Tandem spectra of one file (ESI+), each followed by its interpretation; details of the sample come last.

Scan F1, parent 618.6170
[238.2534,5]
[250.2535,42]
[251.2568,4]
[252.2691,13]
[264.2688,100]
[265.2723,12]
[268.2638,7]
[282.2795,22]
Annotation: The ion is C41H80NO2+. Class: Sphingolipids. (p = 1.00). Elutes at 1488 s.
Annotated peaks: 282.2795 C18H36NO+; 268.2638 C17H34NO+; 264.2688 C18H34N+; 252.2691 C17H34N+; 250.2535 C17H32N+; 238.2534 C16H32N+

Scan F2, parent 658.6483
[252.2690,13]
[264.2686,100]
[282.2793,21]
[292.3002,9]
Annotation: Cer 18:1;O2/26:1, C44H85NO3, [M+H-H2O]+; ceramide by its class-specific fragments. Elutes at 1507 s.
Annotated peaks: 292.3002 C20H38N+; 282.2793 C18H36NO+; 264.2686 C18H34N+; 252.2690 C17H34N+

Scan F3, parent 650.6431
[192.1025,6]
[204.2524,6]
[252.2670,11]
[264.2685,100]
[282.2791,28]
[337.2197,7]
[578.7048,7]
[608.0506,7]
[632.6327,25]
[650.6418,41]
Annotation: Level 3: Cer 18:1;O2/24:0 | C42H83NO3 | [M+H]+. Double-bond positions are not determined. Elutes at 1511 s.
Annotated peaks: 650.6418 C42H84NO3+ (precursor); 632.6327 C42H82NO2+ (H2O lost); 282.2791 C18H36NO+; 264.2685 C18H34N+

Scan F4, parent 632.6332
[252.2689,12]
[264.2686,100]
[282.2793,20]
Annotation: Fragments are those of a ceramide. Mass fits Cer 18:1;O2/24:0, C42H83NO3, as [M+H-H2O]+. Double-bond positions are not determined. Elutes at 1518 s.
Annotated peaks: 282.2793 C18H36NO+; 264.2686 C18H34N+; 252.2689 C17H34N+

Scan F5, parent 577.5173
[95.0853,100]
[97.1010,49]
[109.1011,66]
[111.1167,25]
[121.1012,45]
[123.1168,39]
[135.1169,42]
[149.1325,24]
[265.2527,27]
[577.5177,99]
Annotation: The ion is C37H69O4+. Class: Glycerolipids. (p = 1.00). Elutes at 1520 s.
Annotated peaks: 577.5177 C37H69O4+ (precursor); 265.2527 C18H33O+; 149.1325 C11H17+; 135.1169 C10H15+; 123.1168 C9H15+; 121.1012 C9H13+; 111.1167 C8H15+; 109.1011 C8H13+; 97.1010 C7H13+; 95.0853 C7H11+

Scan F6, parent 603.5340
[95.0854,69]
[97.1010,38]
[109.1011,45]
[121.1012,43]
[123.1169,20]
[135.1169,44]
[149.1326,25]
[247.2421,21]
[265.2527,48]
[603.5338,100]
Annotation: Likely formula C39H72O5 ([M+H-H2O]+, ion C39H71O4+). (p = 0.96). Elutes at 1533 s.
Annotated peaks: 603.5338 C39H71O4+ (precursor); 265.2527 C18H33O+; 247.2421 C18H31+; 149.1326 C11H17+; 135.1169 C10H15+; 123.1169 C9H15+; 121.1012 C9H13+; 109.1011 C8H13+; 97.1010 C7H13+; 95.0854 C7H11+

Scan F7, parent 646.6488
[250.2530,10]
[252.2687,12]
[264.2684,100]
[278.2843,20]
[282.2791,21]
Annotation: Head-group and chain ions give ceramide: Cer 18:1;O2/25:0, C43H85NO3, [M+H-H2O]+. Double-bond positions are not determined. Elutes at 1537 s.
Annotated peaks: 282.2791 C18H36NO+; 278.2843 C19H36N+; 264.2684 C18H34N+; 252.2687 C17H34N+; 250.2530 C17H32N+

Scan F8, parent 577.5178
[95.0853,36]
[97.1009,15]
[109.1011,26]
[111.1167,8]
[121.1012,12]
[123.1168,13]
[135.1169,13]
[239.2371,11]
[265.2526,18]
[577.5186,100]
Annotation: The ion is C37H69O4+. (p = 1.00). Elutes at 1540 s.
Annotated peaks: 577.5186 C37H69O4+ (precursor); 265.2526 C18H33O+; 239.2371 C16H31O+; 135.1169 C10H15+; 123.1168 C9H15+; 121.1012 C9H13+; 111.1167 C8H15+; 109.1011 C8H13+; 97.1009 C7H13+; 95.0853 C7H11+

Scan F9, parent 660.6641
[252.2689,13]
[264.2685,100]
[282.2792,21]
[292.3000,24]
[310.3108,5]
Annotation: Cer 18:1;O2/26:0, C44H87NO3, [M+H-H2O]+; ceramide by its class-specific fragments. Double-bond positions are not determined. Elutes at 1555 s.
Annotated peaks: 310.3108 C20H40NO+; 292.3000 C20H38N+; 282.2792 C18H36NO+; 264.2685 C18H34N+; 252.2689 C17H34N+

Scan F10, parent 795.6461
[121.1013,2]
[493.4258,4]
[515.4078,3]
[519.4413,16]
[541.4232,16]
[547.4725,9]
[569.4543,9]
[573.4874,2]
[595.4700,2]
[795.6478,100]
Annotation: Likely formula C49H88O6 ([M+Na]+, ion C49H88NaO6+). (p = 0.92). Elutes at 1557 s.
Annotated peaks: 795.6478 C49H88NaO6+ (precursor); 595.4700 C37H64NaO4+; 547.4725 C35H63O4+; 519.4413 C33H59O4+; 493.4258 C31H57O4+; 121.1013 C9H13+

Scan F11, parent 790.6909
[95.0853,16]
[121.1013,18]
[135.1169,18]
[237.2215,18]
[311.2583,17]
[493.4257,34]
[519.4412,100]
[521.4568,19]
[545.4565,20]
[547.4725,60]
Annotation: Level 3: TG 46:3 | C49H88O6 | [M+NH4]+. Sum composition; the individual chains are not resolved. Elutes at 1562 s.
Annotated peaks: 547.4725 C35H63O4+; 545.4565 C35H61O4+; 521.4568 C33H61O4+; 519.4412 C33H59O4+; 493.4257 C31H57O4+; 311.2583 C19H35O3+; 237.2215 C16H29O+; 135.1169 C10H15+; 121.1013 C9H13+; 95.0853 C7H11+

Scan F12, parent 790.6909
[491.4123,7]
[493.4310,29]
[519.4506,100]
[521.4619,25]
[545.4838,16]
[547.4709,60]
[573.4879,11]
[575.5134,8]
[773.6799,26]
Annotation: The ion is C49H92NO6+. (p = 0.99). Elutes at 1563 s.
Annotated peaks: 573.4879 C37H65O4+; 547.4709 C35H63O4+

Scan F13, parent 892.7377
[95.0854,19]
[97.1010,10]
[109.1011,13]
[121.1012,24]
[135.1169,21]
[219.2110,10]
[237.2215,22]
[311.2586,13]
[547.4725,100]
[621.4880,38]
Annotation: triacylglycerol; TG 54:8; C57H94O6; [M+NH4]+. Elutes at 1571 s.
Annotated peaks: 621.4880 C41H65O4+; 547.4725 C35H63O4+; 311.2586 C19H35O3+; 237.2215 C16H29O+; 219.2110 C16H27+; 135.1169 C10H15+; 121.1012 C9H13+; 109.1011 C8H13+; 97.1010 C7H13+; 95.0854 C7H11+

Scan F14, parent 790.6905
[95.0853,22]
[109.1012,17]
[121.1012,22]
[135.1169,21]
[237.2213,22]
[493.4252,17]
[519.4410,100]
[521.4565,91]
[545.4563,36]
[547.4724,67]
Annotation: Level 3: TG 46:3 | C49H88O6 | [M+NH4]+. Elutes at 1573 s.
Annotated peaks: 547.4724 C35H63O4+; 545.4563 C35H61O4+; 521.4565 C33H61O4+; 519.4410 C33H59O4+; 493.4252 C31H57O4+; 237.2213 C16H29O+; 135.1169 C10H15+; 121.1012 C9H13+; 109.1012 C8H13+; 95.0853 C7H11+

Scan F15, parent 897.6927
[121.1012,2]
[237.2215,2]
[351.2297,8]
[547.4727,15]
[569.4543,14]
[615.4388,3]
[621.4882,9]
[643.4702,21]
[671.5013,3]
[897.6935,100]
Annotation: Likely formula C57H94O6 ([M+Na]+, ion C57H94NaO6+). Class: Glycerolipids. (p = 0.94). Elutes at 1573 s.
Annotated peaks: 897.6935 C57H94NaO6+ (precursor); 621.4882 C41H65O4+; 547.4727 C35H63O4+; 351.2297 C22H32NaO2+; 237.2215 C16H29O+; 121.1012 C9H13+

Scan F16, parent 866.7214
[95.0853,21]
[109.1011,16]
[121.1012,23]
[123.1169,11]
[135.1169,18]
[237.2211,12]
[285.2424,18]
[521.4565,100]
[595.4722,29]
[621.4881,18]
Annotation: [M+NH4]+ of TG 52:7, C55H92O6 (rule-based lipid annotation). Elutes at 1575 s.
Annotated peaks: 621.4881 C41H65O4+; 595.4722 C39H63O4+; 521.4565 C33H61O4+; 285.2424 C17H33O3+; 237.2211 C16H29O+; 135.1169 C10H15+; 123.1169 C9H15+; 121.1012 C9H13+; 109.1011 C8H13+; 95.0853 C7H11+

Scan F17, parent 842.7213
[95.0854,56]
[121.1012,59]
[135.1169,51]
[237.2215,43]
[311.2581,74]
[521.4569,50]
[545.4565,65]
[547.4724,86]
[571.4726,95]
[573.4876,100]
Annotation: [M+NH4]+ of TG 50:5, C53H92O6 (rule-based lipid annotation). Elutes at 1581 s.
Annotated peaks: 573.4876 C37H65O4+; 571.4726 C37H63O4+; 547.4724 C35H63O4+; 545.4565 C35H61O4+; 521.4569 C33H61O4+; 311.2581 C19H35O3+; 237.2215 C16H29O+; 135.1169 C10H15+; 121.1012 C9H13+; 95.0854 C7H11+

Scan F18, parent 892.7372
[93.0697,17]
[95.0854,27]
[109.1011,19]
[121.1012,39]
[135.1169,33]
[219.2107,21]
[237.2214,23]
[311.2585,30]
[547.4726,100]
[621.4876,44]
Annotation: [M+NH4]+ of TG 54:8, C57H94O6 (rule-based lipid annotation). Sum composition; the individual chains are not resolved. Elutes at 1581 s.
Annotated peaks: 621.4876 C41H65O4+; 547.4726 C35H63O4+; 311.2585 C19H35O3+; 237.2214 C16H29O+; 219.2107 C16H27+; 135.1169 C10H15+; 121.1012 C9H13+; 109.1011 C8H13+; 95.0854 C7H11+; 93.0697 C7H9+

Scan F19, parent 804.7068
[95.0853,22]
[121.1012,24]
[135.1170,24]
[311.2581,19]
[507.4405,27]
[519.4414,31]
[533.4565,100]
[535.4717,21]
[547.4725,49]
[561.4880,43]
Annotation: Level 3: TG 47:3 | C50H90O6 | [M+NH4]+. Elutes at 1582 s.
Annotated peaks: 561.4880 C36H65O4+; 547.4725 C35H63O4+; 535.4717 C34H63O4+; 533.4565 C34H61O4+; 519.4414 C33H59O4+; 507.4405 C32H59O4+; 311.2581 C19H35O3+; 135.1170 C10H15+; 121.1012 C9H13+; 95.0853 C7H11+

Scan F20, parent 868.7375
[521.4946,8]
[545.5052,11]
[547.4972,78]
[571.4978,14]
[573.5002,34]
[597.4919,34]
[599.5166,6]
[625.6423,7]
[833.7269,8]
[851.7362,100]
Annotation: The ion is C55H98NO6+. Class: Glycerolipids. (p = 0.92). Elutes at 1583 s.
Annotated peaks: 851.7362 C55H97NO5+•; 571.4978 C37H65NO3+•; 547.4972 C35H65NO3+•; 521.4946 C34H65O3+

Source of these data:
Organism or sample type: Homo sapiens
Instrument: LTQ Orbitrap Velos
Strain: Huh7 cell line
Method: positive ion mode lipidomics, LC-MS/MS
Treatment: Zika virus infection
Time: 48 h post infection
Material: cultured cells (lipid extract)
Study: A global lipid map defines a network essential for Zika virus replication
Keywords: lipidomics, Zika virus
Repository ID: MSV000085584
